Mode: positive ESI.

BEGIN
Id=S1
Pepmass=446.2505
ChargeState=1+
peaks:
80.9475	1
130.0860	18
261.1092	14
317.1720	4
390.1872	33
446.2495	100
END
The ion is C23H37NNaO6+. Another ion of the same compound would help confirm this. RT 8.2 min.
Annotated peaks: 446.2495: C23H37NNaO6+ (precursor) | 390.1872: C19H29NNaO6+ | 317.1720: C17H26NaO4+ | 261.1092: C13H18NaO4+ | 130.0860: C6H12NO2+

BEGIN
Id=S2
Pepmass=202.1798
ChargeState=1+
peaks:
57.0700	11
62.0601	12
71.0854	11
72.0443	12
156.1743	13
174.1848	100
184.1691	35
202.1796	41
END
C11H24NO2+; most likely C11H23NO2 as [M+H]+. No structure assigned. Class: Carboxylic acids and derivatives. RT 8.4 min.
Annotated peaks: 202.1796: C11H24NO2+ (precursor) | 184.1691: C11H22NO+ | 174.1848: C10H24NO+ | 156.1743: C10H22N+ | 72.0443: C3H6NO+ | 71.0854: C5H11+ | 62.0601: C2H8NO+ | 57.0700: C4H9+
Chance of each structure for C11H23NO2 [M+H]+: CCCCCCCCN(C=O)CCO (in silico): 0.19 | none of these: 0.81

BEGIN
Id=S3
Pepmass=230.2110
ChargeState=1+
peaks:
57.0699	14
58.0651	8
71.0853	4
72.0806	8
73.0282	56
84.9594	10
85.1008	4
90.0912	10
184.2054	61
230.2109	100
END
C13H28NO2+; most likely C13H27NO2 as [M+H]+. No structure assigned. RT 7.9 min.
Annotated peaks: 230.2109: C13H28NO2+ (precursor) | 184.2054: C12H26N+ | 90.0912: C4H12NO+ | 85.1008: C6H13+ | 73.0282: C3H5O2+ | 72.0806: C4H10N+ | 71.0853: C5H11+ | 58.0651: C3H8N+ | 57.0699: C4H9+

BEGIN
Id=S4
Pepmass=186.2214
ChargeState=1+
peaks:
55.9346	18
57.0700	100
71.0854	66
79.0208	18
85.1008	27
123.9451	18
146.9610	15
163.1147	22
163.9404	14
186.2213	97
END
The ion is C12H28N+. Class: Organonitrogen compounds. RT 8.8 min.
Annotated peaks: 186.2213: C12H28N+ (precursor) | 85.1008: C6H13+ | 71.0854: C5H11+ | 57.0700: C4H9+

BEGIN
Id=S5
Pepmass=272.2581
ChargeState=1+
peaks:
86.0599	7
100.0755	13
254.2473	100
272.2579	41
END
C16H34NO2+; most likely C16H33NO2 as [M+H]+. No structure assigned. RT 8.9 min.
Annotated peaks: 272.2579: C16H34NO2+ (precursor) | 254.2473: C16H32NO+ | 100.0755: C5H10NO+ | 86.0599: C4H8NO+
Chance of each structure for C16H33NO2 [M+H]+: CCCCCCCCCCCCN1CCOC(O)C1 (in silico): 0.11 | none of these: 0.89

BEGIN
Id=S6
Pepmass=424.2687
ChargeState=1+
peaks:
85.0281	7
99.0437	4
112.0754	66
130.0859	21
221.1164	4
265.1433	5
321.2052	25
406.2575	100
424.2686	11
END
C23H38NO6+; most likely C23H37NO6 as [M+H]+. No structure assigned. RT 7.8 min.
Annotated peaks: 424.2686: C23H38NO6+ (precursor) | 406.2575: C23H36NO5+ | 321.2052: C19H29O4+ | 265.1433: C15H21O4+ | 221.1164: C13H17O3+ | 130.0859: C6H12NO2+ | 112.0754: C6H10NO+ | 99.0437: C5H7O2+ | 85.0281: C4H5O2+

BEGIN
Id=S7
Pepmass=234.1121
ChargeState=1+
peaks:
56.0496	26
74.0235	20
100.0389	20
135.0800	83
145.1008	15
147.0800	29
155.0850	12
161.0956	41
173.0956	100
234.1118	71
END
Level 3: related to the [M+H]+ ion of Metaxalone, Cc1cc(C)cc(OCC2CNC(=O)O2)c1, with +C (+12.0000 Da). 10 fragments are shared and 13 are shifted. Formula C13H15NO3, [M+H]+. The link is tentative. RT 8.3 min.
Annotated peaks: 234.1118: C13H16NO3+ (precursor) | 173.0956: C12H13O+ | 161.0956: C11H13O+ | 155.0850: C12H11+ | 147.0800: C10H11O+ | 145.1008: C11H13+ | 135.0800: C9H11O+ | 100.0389: C4H6NO2+ | 74.0235: C2H4NO2+ | 56.0496: C3H6N+

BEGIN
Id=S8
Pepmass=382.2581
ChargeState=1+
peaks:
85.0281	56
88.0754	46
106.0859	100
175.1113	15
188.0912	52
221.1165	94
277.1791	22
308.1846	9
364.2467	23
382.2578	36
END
C21H36NO5+; most likely C21H35NO5 as [M+H]+. No structure assigned. RT 8.3 min.
Annotated peaks: 382.2578: C21H36NO5+ (precursor) | 364.2467: C21H34NO4+ | 308.1846: C17H26NO4+ | 277.1791: C17H25O3+ | 221.1165: C13H17O3+ | 188.0912: C8H14NO4+ | 175.1113: C12H15O+ | 106.0859: C4H12NO2+ | 88.0754: C4H10NO+ | 85.0281: C4H5O2+

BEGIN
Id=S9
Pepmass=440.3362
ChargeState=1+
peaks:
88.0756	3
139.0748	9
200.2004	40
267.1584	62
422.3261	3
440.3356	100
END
The ion is C25H46NO5+. RT 9.1 min.
Annotated peaks: 440.3356: C25H46NO5+ (precursor) | 422.3261: C25H44NO4+ | 267.1584: C15H23O4+ | 200.2004: C12H26NO+ | 139.0748: C8H11O2+ | 88.0756: C4H10NO+

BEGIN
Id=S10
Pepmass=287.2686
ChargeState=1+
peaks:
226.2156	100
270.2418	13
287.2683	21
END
C16H35N2O2+; most likely C16H34N2O2 as [M+H]+. No structure assigned. RT 8.3 min.
Annotated peaks: 287.2683: C16H35N2O2+ (precursor) | 270.2418: C16H32NO2+ | 226.2156: C14H28NO+
Chance of each structure for C16H34N2O2 [M+H]+: N-[2-(2-hydroxyethylamino)ethyl]dodecanamide, CCCCCCCCCCCC(=O)NCCNCCO: 0.23 | none of these: 0.77

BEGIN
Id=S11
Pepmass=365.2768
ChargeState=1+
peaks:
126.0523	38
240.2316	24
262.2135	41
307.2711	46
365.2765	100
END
Lauramidopropyl betaine, CCCCCCCCCCCC(=O)NCCC[N+](C)(C)CC(=O)[O-] or a close isomer (C19H38N2O3, [M+Na]+). Class: Carboxylic acids and derivatives. RT 8.6 min.
Annotated peaks: 365.2765: C19H38N2NaO3+ (precursor) | 307.2711: C17H36N2NaO+ | 262.2135: C15H29NNaO+ | 240.2316: C15H30NO+ | 126.0523: C4H9NNaO2+
Chance of each structure for C19H38N2O3 [M+Na]+: Lauramidopropyl betaine, CCCCCCCCCCCC(=O)NCCC[N+](C)(C)CC(=O)[O-]: 0.94 | none of these: 0.06

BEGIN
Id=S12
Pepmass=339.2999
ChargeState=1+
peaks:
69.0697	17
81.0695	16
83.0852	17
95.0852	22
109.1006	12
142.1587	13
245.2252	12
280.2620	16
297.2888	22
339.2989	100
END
The ion is C20H39N2O2+. RT 8.2 min.
Annotated peaks: 339.2989: C20H39N2O2+ (precursor) | 297.2888: C18H37N2O+ | 280.2620: C18H34NO+ | 245.2252: C18H29+ | 142.1587: C9H20N+ | 109.1006: C8H13+ | 95.0852: C7H11+ | 83.0852: C6H11+ | 81.0695: C6H9+ | 69.0697: C5H9+

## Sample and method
This injection: method: laboratory 16; run type: blank
Dataset: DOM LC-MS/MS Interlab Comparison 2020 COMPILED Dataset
